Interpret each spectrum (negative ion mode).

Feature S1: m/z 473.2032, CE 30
59.014 43 C2H3O2-
105.056 23
121.029 999 C7H5O2-
122.033 28
473.203 816 precursor
Tentative composition C22H33O11-. Elutes at 8.8 min.
Chance of each structure for C22H34O11 [M-H]-: O=C(O)c1ccc(C(=O)OCCOCCOCCOCCOCCOCCOCCO)cc1 (in silico): 8% | O=C(O)c1ccccc1C(=O)OCCOCCOCCOCCOCCOCCOCCO (in silico): 3% | O=C(O)c1cccc(C(=O)OCCOCCOCCOCCOCCOCCOCCO)c1 (in silico): 3% | other: 86%

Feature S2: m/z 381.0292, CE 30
61.988 56
79.957 40
125.024 59 C6H5O3-
149.061 47 C9H9O2-
151.003 42
164.011 47
174.031 25
196.001 26
229.018 201 C9H9O5S-
242.058 61
257.082 46 C15H13O4-
258.054 28
283.062 27
286.048 96 C15H10O6-•
301.040 36
301.072 855 C16H13O6- loss of SO3
302.076 54
381.029 999 precursor
C16H13O9S-; most likely C16H14O9S as [M-H]-. No structure assigned. Elutes at 8.8 min.
Chance of each structure for C16H14O9S [M-H]-: hesperetin 3'-O-sulfate, COc1ccc(C2CC(=O)c3c(O)cc(O)cc3O2)cc1OS(=O)(=O)O: 13% | COc1cc(C2CC(=O)c3c(O)cc(O)cc3O2)ccc1OS(=O)(=O)O (in silico): 5% | other: 82%

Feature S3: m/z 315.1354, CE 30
115.853 19
120.082 202 C8H10N-
122.061 520 C7H8NO-
125.097 60 C8H13O-
126.075 17
136.077 24 C8H10NO-
148.077 250 C9H10NO-
164.072 44 C9H10NO2-
193.074 45
209.938 20
225.064 39
253.136 28
287.141 41 C16H19N2O3- loss of CO
315.135 999 precursor
C17H19N2O4-; most likely C17H20N2O4 as [M-H]-. No structure assigned. Elutes at 8.9 min.

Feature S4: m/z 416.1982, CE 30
97.017 37
116.051 998 C8H6N-
124.077 443 C7H10NO-
232.100 49
233.109 73 C16H13N2-
234.932 26
245.109 90 C17H13N2-
247.124 457 C17H15N2-
248.132 195 C17H16N2-•
249.139 139 C17H17N2-
255.151 43 C16H19N2O-
292.121 51
293.130 50 C18H17N2O2-
371.070 37
372.208 72 C24H26N3O- loss of CO2
395.444 22
416.198 999 precursor
C25H26N3O3-; most likely C25H27N3O3 as [M-H]-. No structure assigned. Elutes at 9.0 min.

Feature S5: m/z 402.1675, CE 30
61.988 999
63.905 29
84.009 300 C3H2NO2-
108.072 32
120.082 107 C8H10N-
124.076 34
148.077 118 C9H10NO-
193.075 71
317.151 830 C17H21N2O4- loss of C3H3NO2
325.055 42
334.703 35
Tentative composition C20H24N3O6-. Elutes at 9.0 min.

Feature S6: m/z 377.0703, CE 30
107.050 58 C7H7O-
119.050 39 C8H7O-
121.066 38 C8H9O-
165.056 31 C9H9O3-
189.056 56 C11H9O3-
253.124 130 C17H17O2-
297.114 637 C18H17O4- loss of SO3
297.148 20
298.118 45
365.997 15
377.070 999 precursor
C18H17O7S-; most likely C18H18O7S as [M-H]-. No structure assigned. Elutes at 9.0 min.
Chance of each structure for C18H18O7S [M-H]-: Enterolactone 3''-sulfate, O=C1OCC(Cc2cccc(OS(=O)(=O)O)c2)C1Cc1cccc(O)c1: 39% | Enterolactone 3'-sulfate, O=C1OCC(Cc2cccc(O)c2)C1Cc1cccc(OS(=O)(=O)O)c1: 33% | other: 28%

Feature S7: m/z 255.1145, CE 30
96.960 20
134.061 41 C8H8NO-
159.057 24 C9H7N2O- loss of C6H8O
197.086 18
212.108 89 C14H14NO- loss of HNCO
219.846 44
226.076 56 C13H10N2O2-•
228.100 17
239.081 22
239.761 14
240.091 133 C14H12N2O2-•
255.114 999 precursor
C15H15N2O2-; most likely C15H16N2O2 as [M-H]-. No structure assigned. Elutes at 9.1 min.

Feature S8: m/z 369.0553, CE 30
79.957 26
108.045 58 C6H6NO-
181.053 230
183.057 47
195.057 50 C12H7N2O-
289.065 24
289.098 947 C18H13N2O2- loss of SO3
290.103 39
369.055 999 precursor
C18H13N2O5S-; most likely C18H14N2O5S as [M-H]-. No structure assigned. Elutes at 9.2 min.

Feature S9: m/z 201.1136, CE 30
91.857 34
116.939 39
127.902 33
139.113 643 C9H15O- loss of CH2O3
140.117 34
183.103 277 C10H15O3- loss of H2O
201.113 999 precursor
The ion is C10H17O4-. Elutes at 9.5 min.

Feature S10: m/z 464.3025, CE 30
74.025 307 C2H4NO2-
96.960 16
291.707 15
382.027 13
420.309 13
464.302 999 precursor
glycocholic acid, CC(CCC(=O)NCC(=O)O)C1CCC2C3C(O)CC4CC(O)CCC4(C)C3CC(O)C12C or a close isomer (C26H43NO6, [M-H]-). Likely class: Steroids and steroid derivatives. Elutes at 9.8 min.
Chance of each structure for C26H43NO6 [M-H]-: glycocholic acid, CC(CCC(=O)NCC(=O)O)C1CCC2C3C(O)CC4CC(O)CCC4(C)C3CC(O)C12C: 26% | glycohyocholic acid, CC(CCC(=O)NCC(=O)O)C1CCC2C3C(O)C(O)C4CC(O)CCC4(C)C3CCC12C: 17% | CC(CCC(=O)NCC(=O)O)C1CCC2C3CC(O)C4CC(O)CCC4(C)C3CC(O)C12C: 11% | CC(CCC(=O)NCC(=O)O)C1CCC2C3(O)CCC4CC(O)CCC4(C)C3CC(O)C12C: 9% | other: 37%

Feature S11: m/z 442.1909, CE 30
68.034 24
68.039 26
68.087 16
68.090 14
68.093 11
79.957 66
80.965 19 HO3S-
106.981 24 C2H3O3S-
124.007 20 C2H6NO3S-
162.069 19 C10H10O2-•
164.059 8
170.913 9
177.092 11 C11H13O2-
192.033 14 C6H10NO4S-
262.113 16 C11H20NO4S-
264.091 150 C10H18NO5S-
424.181 49 C21H30NO6S- loss of H2O
442.190 999 precursor
C21H32NO7S-; most likely C21H33NO7S as [M-H]-. No structure assigned. Elutes at 9.9 min.

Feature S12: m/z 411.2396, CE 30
184.783 36
262.112 80
275.200 70
335.224 112
365.234 332 C21H33O5- loss of CH2O2
411.239 999 precursor
The ion is C22H35O7-. Elutes at 10.0 min.

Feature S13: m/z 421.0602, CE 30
79.957 69
80.965 30 HO3S-
96.960 30 HO4S-
121.030 17
123.045 36 C7H7O2-
147.045 15
176.048 119 C10H8O3-•
311.094 38
338.701 16
341.061 31
341.103 730 C19H17O6- loss of SO3
342.106 24
421.060 999 precursor
C19H17O9S-; most likely C19H18O9S as [M-H]-. No structure assigned. Elutes at 10.1 min.

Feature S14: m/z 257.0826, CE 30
93.035 333 C6H5O-
107.050 106 C7H7O-
195.082 39
213.092 999 C14H13O2- loss of CO2
214.097 72
222.860 40
240.921 36
257.082 164 precursor
C15H13O4-; most likely C15H14O4 as [M-H]-. No structure assigned. Elutes at 10.2 min.
Chance of each structure for C15H14O4 [M-H]-: Lunularic acid, O=C(O)c1c(O)cccc1CCc1ccc(O)cc1: 12% | other: 88%

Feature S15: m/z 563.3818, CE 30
73.001 7
112.088 12 C5H10N3-
131.083 276 C5H11N2O2-
156.078 31 C6H10N3O2-
173.104 222 C6H13N4O2-
207.827 8
249.108 8
459.360 31 C28H47N2O3-
477.371 12
521.362 123
522.364 10
546.352 9
563.382 999 precursor
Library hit: Arg-CA; C30H52N4O6; [M-H]-; CC(CCC(=O)NC(CCCN=C(N)N)C(=O)O)C1CCC2C3C(O)CC4CC(O)CCC4(C)C3CC(O)C12C. Ambiguous: Arg-gMCA (CC(CCC(=O)NC(CCCNC(=N)N)C(=O)O)C1CCC2C3C(O)C(O)C4CC(O)CCC4(C)C3CCC12C) fits too. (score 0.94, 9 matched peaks). Elutes at 10.2 min.

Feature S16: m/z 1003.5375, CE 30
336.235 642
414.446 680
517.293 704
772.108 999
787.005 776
No annotation. Elutes at 10.3 min.

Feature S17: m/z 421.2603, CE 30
59.957 6
84.019 6
113.077 6
211.808 7
224.245 6
243.894 6
251.773 7
347.223 14 C21H31O4- loss of C3H6O2
349.239 70 C21H33O4- loss of C3H4O2
361.238 10 C22H33O4- loss of C2H4O2
377.270 111 C23H37O4- loss of CO2
378.276 8
403.249 49 C24H35O5- loss of H2O
404.256 7
421.260 999 precursor
The ion is C24H37O6-. Elutes at 10.3 min.

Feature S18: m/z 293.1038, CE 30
151.039 30
153.019 31
154.891 30
166.027 61
167.034 40 C8H7O4-
179.035 362 C9H7O4-
181.050 52 C9H9O4-
198.022 32
206.058 81
216.080 29
217.087 94 C13H13O3- loss of C2H4O3
219.066 169 C12H11O4- loss of C3H6O2
234.090 999 C13H14O4-•
235.094 43
249.113 496 C14H17O4- loss of CO2
250.117 30
278.080 72
293.104 232 precursor
The ion is C15H17O6-. Elutes at 10.4 min.

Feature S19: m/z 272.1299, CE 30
67.945 46
67.949 18
135.045 10 C8H7O2-
145.030 14 C9H5O2-
146.037 30 C9H6O2-•
159.045 87 C10H7O2-
160.049 9
178.113 8
187.040 36 C11H7O3- loss of C5H11N
193.814 8
230.120 11 C14H16NO2- loss of C2H2O
239.082 8
272.129 999 precursor
C16H18NO3-; most likely C16H19NO3 as [M-H]-. No structure assigned. Elutes at 10.4 min.
Chance of each structure for C16H19NO3 [M-H]-: O=C(C=CC=Cc1ccc(O)c(O)c1)N1CCCCC1: 24% | other: 76%

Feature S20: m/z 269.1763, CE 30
50.020 26
67.950 219
87.045 999 C4H7O2-
136.981 33
207.176 74 C14H23O- loss of CH2O3
225.150 147 C13H21O3- loss of C2H4O
269.176 676 precursor
C15H25O4-; most likely C15H26O4 as [M-H]-. No structure assigned. Elutes at 10.4 min.
Chance of each structure for C14H24O2 [M+HCOO]-: 1,5-Dimethyl-1-vinylhex-4-enyl isobutyrate, C=CC(C)(CCC=C(C)C)OC(=O)C(C)C: 15% | other: 85%

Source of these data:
Acquired on: Thermo Scientific Q Exactive Plus
